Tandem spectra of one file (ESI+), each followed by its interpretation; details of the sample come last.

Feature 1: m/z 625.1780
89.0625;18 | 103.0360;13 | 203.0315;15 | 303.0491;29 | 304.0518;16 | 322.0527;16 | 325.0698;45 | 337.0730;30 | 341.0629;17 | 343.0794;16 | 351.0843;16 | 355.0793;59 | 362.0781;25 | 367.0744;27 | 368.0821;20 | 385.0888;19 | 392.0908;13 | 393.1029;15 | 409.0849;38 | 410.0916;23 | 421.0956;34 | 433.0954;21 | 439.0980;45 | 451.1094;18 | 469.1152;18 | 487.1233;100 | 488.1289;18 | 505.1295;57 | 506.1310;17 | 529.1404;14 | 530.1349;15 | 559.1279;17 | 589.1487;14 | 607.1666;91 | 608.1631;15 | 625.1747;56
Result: The ion is C28H33O16+. Retention time: 1.9 min.
Peaks:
- 625.1747 C28H33O16+ (precursor)
- 607.1666 C28H31O15+ (loss of H2O)
- 589.1487 C28H29O14+ (loss of 2 H2O)
- 559.1279 C23H27O16+ (loss of C5H6)
- 505.1295 C24H25O12+ (loss of C4H8O4)
- 469.1152 C17H25O15+ (loss of C11H8O)
- 451.1094 C17H23O14+ (loss of C11H10O2)
- 433.0954 C17H21O13+ (loss of C11H12O3)
- 421.0956 C16H21O13+
- 409.0849 C11H21O16+
- 393.1029 C15H21O12+
- 385.0888 C20H17O8+
- 355.0793 C19H15O7+
- 351.0843 C20H15O6+
- 343.0794 C18H15O7+
- 341.0629 C18H13O7+
- 337.0730 C12H17O11+
- 325.0698 C18H13O6+
- 303.0491 C15H11O7+
- 203.0315 C11H7O4+

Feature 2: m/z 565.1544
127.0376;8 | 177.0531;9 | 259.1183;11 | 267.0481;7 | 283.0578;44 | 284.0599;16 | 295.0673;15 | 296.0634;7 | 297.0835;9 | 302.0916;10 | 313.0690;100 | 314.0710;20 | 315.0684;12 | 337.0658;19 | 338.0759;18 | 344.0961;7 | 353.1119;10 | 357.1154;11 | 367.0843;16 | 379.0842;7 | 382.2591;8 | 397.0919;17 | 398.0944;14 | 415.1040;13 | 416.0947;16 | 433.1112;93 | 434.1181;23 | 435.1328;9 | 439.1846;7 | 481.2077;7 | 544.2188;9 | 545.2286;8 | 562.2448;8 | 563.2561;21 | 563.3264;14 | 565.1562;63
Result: Likely formula C26H28O14 ([M+H]+, ion C26H29O14+). Retention time: 2.0 min.
Peaks:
- 565.1562 C26H29O14+ (precursor)
- 433.1112 C21H21O10+ (loss of C5H8O4)
- 397.0919 C21H17O8+ (loss of C5H12O6)
- 379.0842 C14H19O12+ (loss of C12H10O2)
- 367.0843 C13H19O12+ (loss of C13H10O2)
- 357.1154 C16H21O9+
- 315.0684 C13H15O9+
- 313.0690 C17H13O6+
- 295.0673 C10H15O10+
- 283.0578 C16H11O5+
- 267.0481 C12H11O7+
- 259.1183 C12H19O6+
- 177.0531 C10H9O3+
- 127.0376 C6H7O3+

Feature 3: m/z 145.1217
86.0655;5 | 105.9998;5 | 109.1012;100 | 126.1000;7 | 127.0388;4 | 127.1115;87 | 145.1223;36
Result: Likely formula C8H16O2 ([M+H]+, ion C8H17O2+). Retention time: 2.0 min.
Peaks:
- 145.1223 C8H17O2+ (precursor)
- 127.1115 C8H15O+ (loss of H2O)
- 109.1012 C8H13+ (loss of 2 H2O)
Chance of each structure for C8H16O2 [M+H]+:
- 0.07 5-Hydroxy-4-octanone, CCCC(=O)C(O)CCC
- 0.05 2,5,6-trimethyloxan-2-ol, CC1CCC(C)(O)OC1C
- 0.88 none of these

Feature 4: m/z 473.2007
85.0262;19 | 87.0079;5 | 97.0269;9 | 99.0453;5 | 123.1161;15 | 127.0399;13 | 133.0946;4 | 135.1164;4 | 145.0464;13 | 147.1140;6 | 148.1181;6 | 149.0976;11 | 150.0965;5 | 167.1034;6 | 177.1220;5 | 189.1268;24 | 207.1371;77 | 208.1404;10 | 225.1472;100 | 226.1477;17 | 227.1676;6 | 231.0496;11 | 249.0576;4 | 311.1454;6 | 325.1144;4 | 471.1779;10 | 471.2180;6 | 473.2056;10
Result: Likely formula C22H32O11 ([M+H]+, ion C22H33O11+). Retention time: 2.2 min.
Peaks:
- 473.2056 C22H33O11+ (precursor)
- 325.1144 C12H21O10+ (loss of C10H12O)
- 311.1454 C16H23O6+ (loss of C6H10O5)
- 249.0576 C9H13O8+
- 231.0496 C9H11O7+
- 225.1472 C13H21O3+
- 207.1371 C13H19O2+
- 189.1268 C13H17O+
- 135.1164 C10H15+
- 127.0399 C6H7O3+
- 123.1161 C9H15+
- 97.0269 C5H5O2+
- 87.0079 C3H3O3+

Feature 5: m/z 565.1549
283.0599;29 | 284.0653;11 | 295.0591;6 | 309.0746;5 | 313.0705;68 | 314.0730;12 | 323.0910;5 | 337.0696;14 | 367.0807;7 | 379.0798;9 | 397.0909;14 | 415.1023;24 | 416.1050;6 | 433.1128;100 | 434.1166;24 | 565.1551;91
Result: The ion is C26H29O14+. Class: Flavonoids. Retention time: 2.3 min.
Peaks:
- 565.1551 C26H29O14+ (precursor)
- 433.1128 C21H21O10+ (loss of C5H8O4)
- 415.1023 C21H19O9+ (loss of C5H10O5)
- 397.0909 C21H17O8+ (loss of C5H12O6)
- 367.0807 C20H15O7+ (loss of C6H14O7)
- 337.0696 C19H13O6+
- 323.0910 C19H15O5+
- 313.0705 C17H13O6+
- 309.0746 C18H13O5+
- 295.0591 C17H11O5+
- 283.0599 C16H11O5+

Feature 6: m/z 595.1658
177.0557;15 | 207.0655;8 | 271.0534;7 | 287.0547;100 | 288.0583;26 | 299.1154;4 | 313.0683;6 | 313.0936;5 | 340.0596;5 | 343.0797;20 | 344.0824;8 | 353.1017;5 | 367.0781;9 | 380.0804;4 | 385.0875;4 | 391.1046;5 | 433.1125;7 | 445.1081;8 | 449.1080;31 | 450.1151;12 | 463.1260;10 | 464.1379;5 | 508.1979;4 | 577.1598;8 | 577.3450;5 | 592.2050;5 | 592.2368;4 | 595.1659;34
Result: The ion is C27H31O15+. Class: Flavonoids. Retention time: 2.3 min.
Peaks:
- 595.1659 C27H31O15+ (precursor)
- 463.1260 C22H23O11+ (loss of C5H8O4)
- 449.1080 C21H21O11+ (loss of C6H10O4)
- 445.1081 C22H21O10+ (loss of C5H10O5)
- 433.1125 C21H21O10+ (loss of C6H10O5)
- 385.0875 C20H17O8+
- 367.0781 C20H15O7+
- 353.1017 C20H17O6+
- 343.0797 C18H15O7+
- 313.0936 C14H17O8+
- 313.0683 C17H13O6+
- 287.0547 C15H11O6+
- 207.0655 C11H11O4+

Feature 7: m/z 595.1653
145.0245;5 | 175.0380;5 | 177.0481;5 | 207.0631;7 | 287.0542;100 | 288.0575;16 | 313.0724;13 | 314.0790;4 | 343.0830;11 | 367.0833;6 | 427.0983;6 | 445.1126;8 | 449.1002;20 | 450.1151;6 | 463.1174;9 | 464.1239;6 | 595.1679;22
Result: The ion is C27H31O15+. Retention time: 2.3 min.
Peaks:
- 595.1679 C27H31O15+ (precursor)
- 463.1174 C22H23O11+ (loss of C5H8O4)
- 445.1126 C22H21O10+ (loss of C5H10O5)
- 427.0983 C22H19O9+ (loss of C5H12O6)
- 287.0542 C15H11O6+
- 207.0631 C11H11O4+
- 175.0380 C10H7O3+

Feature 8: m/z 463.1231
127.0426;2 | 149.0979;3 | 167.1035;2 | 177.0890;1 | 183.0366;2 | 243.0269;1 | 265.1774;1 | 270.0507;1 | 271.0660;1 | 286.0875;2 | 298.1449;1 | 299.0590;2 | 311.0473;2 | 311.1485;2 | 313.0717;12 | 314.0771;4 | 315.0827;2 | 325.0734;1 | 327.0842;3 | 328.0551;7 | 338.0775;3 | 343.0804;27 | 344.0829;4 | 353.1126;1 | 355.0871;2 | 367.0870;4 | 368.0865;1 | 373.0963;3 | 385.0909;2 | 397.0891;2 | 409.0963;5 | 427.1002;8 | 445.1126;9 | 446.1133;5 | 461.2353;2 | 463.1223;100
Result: The ion is C22H23O11+. Retention time: 2.5 min.
Peaks:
- 463.1223 C22H23O11+ (precursor)
- 445.1126 C22H21O10+ (loss of H2O)
- 427.1002 C22H19O9+ (loss of 2 H2O)
- 397.0891 C21H17O8+ (loss of CH6O3)
- 385.0909 C20H17O8+ (loss of C2H6O3)
- 343.0804 C18H15O7+ (loss of C4H8O4)
- 327.0842 C18H15O6+ (loss of C4H8O5)
- 325.0734 C11H17O11+ (loss of C11H6)
- 315.0827 C17H15O6+ (loss of C5H8O5)
- 313.0717 C17H13O6+ (loss of C5H10O5)
- 299.0590 C9H15O11+ (loss of C13H8)
- 271.0660 C8H15O10+ (loss of C14H8O)
- 243.0269 C13H7O5+
- 177.0890 C11H13O2+

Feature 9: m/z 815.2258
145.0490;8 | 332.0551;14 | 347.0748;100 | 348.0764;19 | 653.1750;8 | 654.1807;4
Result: Likely formula C35H42O22 ([M+H]+, ion C35H43O22+). Retention time: 2.5 min.
Peaks:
- 347.0748 C17H15O8+
- 145.0490 C6H9O4+
Chance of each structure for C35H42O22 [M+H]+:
- 0.16 COc1cc(-c2oc3c(OC)c(O)cc(O)c3c(=O)c2OC2OC(COC(=O)CC(C)(O)CC(=O)OC3OC(CO)C(O)C(O)C3O)C(O)C(O)C2O)ccc1O
- 0.84 none of these

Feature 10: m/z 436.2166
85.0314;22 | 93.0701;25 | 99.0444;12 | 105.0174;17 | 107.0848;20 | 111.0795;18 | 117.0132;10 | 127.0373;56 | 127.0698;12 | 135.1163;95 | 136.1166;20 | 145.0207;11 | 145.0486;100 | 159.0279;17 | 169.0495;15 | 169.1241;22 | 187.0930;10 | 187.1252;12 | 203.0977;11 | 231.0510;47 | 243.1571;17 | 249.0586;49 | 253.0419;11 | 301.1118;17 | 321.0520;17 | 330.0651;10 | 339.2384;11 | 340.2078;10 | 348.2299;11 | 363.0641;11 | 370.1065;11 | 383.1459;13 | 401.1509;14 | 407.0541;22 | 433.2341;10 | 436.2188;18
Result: The ion is C19H34NO10+. Retention time: 2.5 min.
Peaks:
- 436.2188 C19H34NO10+ (precursor)
- 301.1118 C10H21O10+ (loss of C9H13N)
- 249.0586 C9H13O8+ (loss of C10H21NO2)
- 243.1571 C13H23O4+ (loss of C6H11NO6)
- 169.0495 C8H9O4+
- 159.0279 C6H7O5+
- 145.0486 C6H9O4+
- 135.1163 C10H15+
- 127.0373 C6H7O3+
- 111.0795 C7H11O+
- 107.0848 C8H11+
- 105.0174 C3H5O4+
- 99.0444 C5H7O2+
- 93.0701 C7H9+

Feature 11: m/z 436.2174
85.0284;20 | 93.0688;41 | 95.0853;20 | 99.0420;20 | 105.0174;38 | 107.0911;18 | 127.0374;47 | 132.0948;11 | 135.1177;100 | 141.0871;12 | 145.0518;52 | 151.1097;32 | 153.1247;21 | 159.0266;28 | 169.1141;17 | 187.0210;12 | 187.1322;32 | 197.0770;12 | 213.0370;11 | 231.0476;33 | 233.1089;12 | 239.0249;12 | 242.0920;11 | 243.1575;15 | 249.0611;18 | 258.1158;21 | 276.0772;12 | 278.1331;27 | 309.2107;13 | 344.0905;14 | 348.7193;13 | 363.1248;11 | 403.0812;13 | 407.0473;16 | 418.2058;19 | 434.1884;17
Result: The ion is C19H34NO10+. Retention time: 2.5 min.
Peaks:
- 418.2058 C19H32NO9+ (loss of H2O)
- 363.1248 C15H23O10+ (loss of C4H11N)
- 258.1158 C8H20NO8+ (loss of C11H14O2)
- 249.0611 C9H13O8+ (loss of C10H21NO2)
- 243.1575 C13H23O4+ (loss of C6H11NO6)
- 231.0476 C9H11O7+
- 213.0370 C9H9O6+
- 187.1322 C10H19O3+
- 159.0266 C6H7O5+
- 151.1097 C10H15O+
- 135.1177 C10H15+
- 127.0374 C6H7O3+
- 105.0174 C3H5O4+
- 95.0853 C7H11+
- 93.0688 C7H9+
- 85.0284 C4H5O2+

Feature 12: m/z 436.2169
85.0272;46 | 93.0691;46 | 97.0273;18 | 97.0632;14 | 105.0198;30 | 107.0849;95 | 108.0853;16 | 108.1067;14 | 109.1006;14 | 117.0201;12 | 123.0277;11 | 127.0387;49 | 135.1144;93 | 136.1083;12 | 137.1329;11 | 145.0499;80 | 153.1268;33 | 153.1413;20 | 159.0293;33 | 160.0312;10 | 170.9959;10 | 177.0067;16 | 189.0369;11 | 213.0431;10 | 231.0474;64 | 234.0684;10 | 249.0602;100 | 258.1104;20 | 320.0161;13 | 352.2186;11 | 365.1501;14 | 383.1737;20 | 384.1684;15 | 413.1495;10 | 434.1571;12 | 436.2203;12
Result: The ion is C19H34NO10+. Retention time: 2.6 min.
Peaks:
- 436.2203 C19H34NO10+ (precursor)
- 249.0602 C9H13O8+ (loss of C10H21NO2)
- 231.0474 C9H11O7+
- 189.0369 C7H9O6+
- 159.0293 C6H7O5+
- 153.1268 C10H17O+
- 145.0499 C6H9O4+
- 137.1329 C10H17+
- 127.0387 C6H7O3+
- 123.0277 C3H7O5+
- 109.1006 C8H13+
- 107.0849 C8H11+
- 97.0632 C6H9O+
- 97.0273 C5H5O2+
- 93.0691 C7H9+
- 85.0272 C4H5O2+

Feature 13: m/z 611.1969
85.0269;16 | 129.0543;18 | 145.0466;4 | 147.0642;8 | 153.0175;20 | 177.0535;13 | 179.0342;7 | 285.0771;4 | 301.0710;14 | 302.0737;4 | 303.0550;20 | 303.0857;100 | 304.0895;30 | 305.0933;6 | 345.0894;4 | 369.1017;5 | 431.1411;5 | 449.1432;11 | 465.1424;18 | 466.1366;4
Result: [M+H]+ of C28H34O15: Neohesperidin, COc1ccc(C2CC(=O)c3c(O)cc(OC4OC(CO)C(O)C(O)C4OC4OC(C)C(O)C(O)C4O)cc3O2)cc1O, or an isomer much like it. Retention time: 2.6 min.
Peaks:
- 449.1432 C22H25O10+ (loss of C6H10O5)
- 431.1411 C15H27O14+ (loss of C13H8O)
- 369.1017 C13H21O12+
- 303.0857 C16H15O6+
- 303.0550 C8H15O12+
- 301.0710 C16H13O6+
- 285.0771 C16H13O5+
- 179.0342 C9H7O4+
- 177.0535 C10H9O3+
- 153.0175 C7H5O4+
- 147.0642 C6H11O4+
- 129.0543 C6H9O3+
- 85.0269 C4H5O2+
Chance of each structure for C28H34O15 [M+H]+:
- 0.30 Hesperidin, COc1ccc(C2CC(=O)c3c(O)cc(OC4OC(COC5OC(C)C(O)C(O)C5O)C(O)C(O)C4O)cc3O2)cc1O
- 0.15 Neohesperidin, COc1ccc(C2CC(=O)c3c(O)cc(OC4OC(CO)C(O)C(O)C4OC4OC(C)C(O)C(O)C4O)cc3O2)cc1O
- 0.55 none of these

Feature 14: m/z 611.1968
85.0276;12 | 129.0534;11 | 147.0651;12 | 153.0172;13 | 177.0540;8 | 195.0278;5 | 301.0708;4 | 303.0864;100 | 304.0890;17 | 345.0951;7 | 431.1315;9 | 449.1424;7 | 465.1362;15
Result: Neutral formula C28H34O15 ([M+H]+); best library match Hesperidin, SMILES COc1ccc(C2CC(=O)c3c(O)cc(OC4OC(COC5OC(C)C(O)C(O)C5O)C(O)C(O)C4O)cc3O2)cc1O. Alternative with the same formula: Neohesperidin (COc1ccc(C2CC(=O)c3c(O)cc(OC4OC(CO)C(O)C(O)C4OC4OC(C)C(O)C(O)C4O)cc3O2)cc1O). Retention time: 2.6 min.
Peaks:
- 465.1362 C22H25O11+ (loss of C6H10O4)
- 449.1424 C22H25O10+ (loss of C6H10O5)
- 431.1315 C22H23O9+ (loss of C6H12O6)
- 345.0951 C18H17O7+
- 303.0864 C16H15O6+
- 195.0278 C9H7O5+
- 177.0540 C10H9O3+
- 153.0172 C7H5O4+
- 147.0651 C6H11O4+
- 129.0534 C6H9O3+
- 85.0276 C4H5O2+

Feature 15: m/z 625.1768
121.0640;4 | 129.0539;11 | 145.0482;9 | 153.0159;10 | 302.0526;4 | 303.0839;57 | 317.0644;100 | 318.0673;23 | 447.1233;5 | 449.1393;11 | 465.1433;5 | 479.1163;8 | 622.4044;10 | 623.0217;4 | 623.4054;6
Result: The ion is C28H33O16+. Retention time: 2.6 min.
Peaks:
- 479.1163 C22H23O12+ (loss of C6H10O4)
- 449.1393 C22H25O10+ (loss of C6H8O6)
- 447.1233 C22H23O10+ (loss of C6H10O6)
- 317.0644 C16H13O7+
- 303.0839 C16H15O6+
- 145.0482 C6H9O4+
- 129.0539 C6H9O3+
- 121.0640 C8H9O+

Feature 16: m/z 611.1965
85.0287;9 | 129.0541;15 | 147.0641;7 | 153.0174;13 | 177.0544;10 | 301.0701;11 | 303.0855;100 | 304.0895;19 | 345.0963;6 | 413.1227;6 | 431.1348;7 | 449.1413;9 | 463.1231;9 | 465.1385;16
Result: Formula C28H34O15, ion [M+H]+. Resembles Hesperidin (COc1ccc(C2CC(=O)c3c(O)cc(OC4OC(COC5OC(C)C(O)C(O)C5O)C(O)C(O)C4O)cc3O2)cc1O) but not peak for peak; possibly an isomer. The spectrum does not separate it from 7-[(2-O-alpha-L-Rhamnopyranosyl-beta-D-glucopyranosyl)oxy]-4',5-dihydroxy-3'-methoxyflavanone (COc1cc(C2CC(=O)c3c(O)cc(OC4OC(CO)C(O)C(O)C4OC4OC(C)C(O)C(O)C4O)cc3O2)ccc1O). Retention time: 2.6 min.
Peaks:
- 465.1385 C22H25O11+ (loss of C6H10O4)
- 449.1413 C22H25O10+ (loss of C6H10O5)
- 431.1348 C22H23O9+ (loss of C6H12O6)
- 413.1227 C22H21O8+ (loss of C6H14O7)
- 345.0963 C18H17O7+
- 303.0855 C16H15O6+
- 177.0544 C10H9O3+
- 153.0174 C7H5O4+
- 147.0641 C6H11O4+
- 129.0541 C6H9O3+
- 85.0287 C4H5O2+

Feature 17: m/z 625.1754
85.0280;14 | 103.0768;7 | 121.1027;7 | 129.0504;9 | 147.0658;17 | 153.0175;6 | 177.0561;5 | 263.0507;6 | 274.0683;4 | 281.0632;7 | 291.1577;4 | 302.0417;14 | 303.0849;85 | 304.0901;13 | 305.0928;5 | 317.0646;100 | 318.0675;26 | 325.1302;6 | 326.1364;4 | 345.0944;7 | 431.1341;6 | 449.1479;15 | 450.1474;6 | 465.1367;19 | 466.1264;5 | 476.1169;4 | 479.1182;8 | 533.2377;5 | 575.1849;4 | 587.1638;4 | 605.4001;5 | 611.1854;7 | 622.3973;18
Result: The ion is C28H33O16+. Retention time: 2.6 min.
Peaks:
- 587.1638 C25H31O16+ (loss of C3H2)
- 479.1182 C22H23O12+ (loss of C6H10O4)
- 465.1367 C22H25O11+ (loss of C6H8O5)
- 345.0944 C18H17O7+
- 317.0646 C16H13O7+
- 303.0849 C16H15O6+
- 291.1577 C17H23O4+
- 281.0632 C13H13O7+
- 153.0175 C7H5O4+
- 147.0658 C6H11O4+
- 85.0280 C4H5O2+

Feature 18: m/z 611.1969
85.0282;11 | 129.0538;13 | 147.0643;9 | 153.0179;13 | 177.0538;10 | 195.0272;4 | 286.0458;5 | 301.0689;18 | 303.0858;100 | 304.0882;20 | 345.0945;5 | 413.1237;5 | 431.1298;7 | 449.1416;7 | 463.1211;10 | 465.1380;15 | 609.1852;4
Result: Tentative: Hesperidin (C28H34O15, [M+H]+), COc1ccc(C2CC(=O)c3c(O)cc(OC4OC(COC5OC(C)C(O)C(O)C5O)C(O)C(O)C4O)cc3O2)cc1O, or a close isomer. The isomer Neohesperidin (COc1ccc(C2CC(=O)c3c(O)cc(OC4OC(CO)C(O)C(O)C4OC4OC(C)C(O)C(O)C4O)cc3O2)cc1O) fits about as well. Retention time: 2.6 min.
Peaks:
- 465.1380 C22H25O11+ (loss of C6H10O4)
- 449.1416 C22H25O10+ (loss of C6H10O5)
- 431.1298 C22H23O9+ (loss of C6H12O6)
- 345.0945 C18H17O7+
- 303.0858 C16H15O6+
- 195.0272 C9H7O5+
- 177.0538 C10H9O3+
- 153.0179 C7H5O4+
- 147.0643 C6H11O4+
- 129.0538 C6H9O3+
- 85.0282 C4H5O2+

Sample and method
Sample origin: Citrus sinensis
Acquired on: maXis 4G
Study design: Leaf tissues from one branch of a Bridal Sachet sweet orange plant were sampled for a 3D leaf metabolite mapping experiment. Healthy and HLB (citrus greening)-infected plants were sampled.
Material: leaf
Extract: ethanol (100%)
Data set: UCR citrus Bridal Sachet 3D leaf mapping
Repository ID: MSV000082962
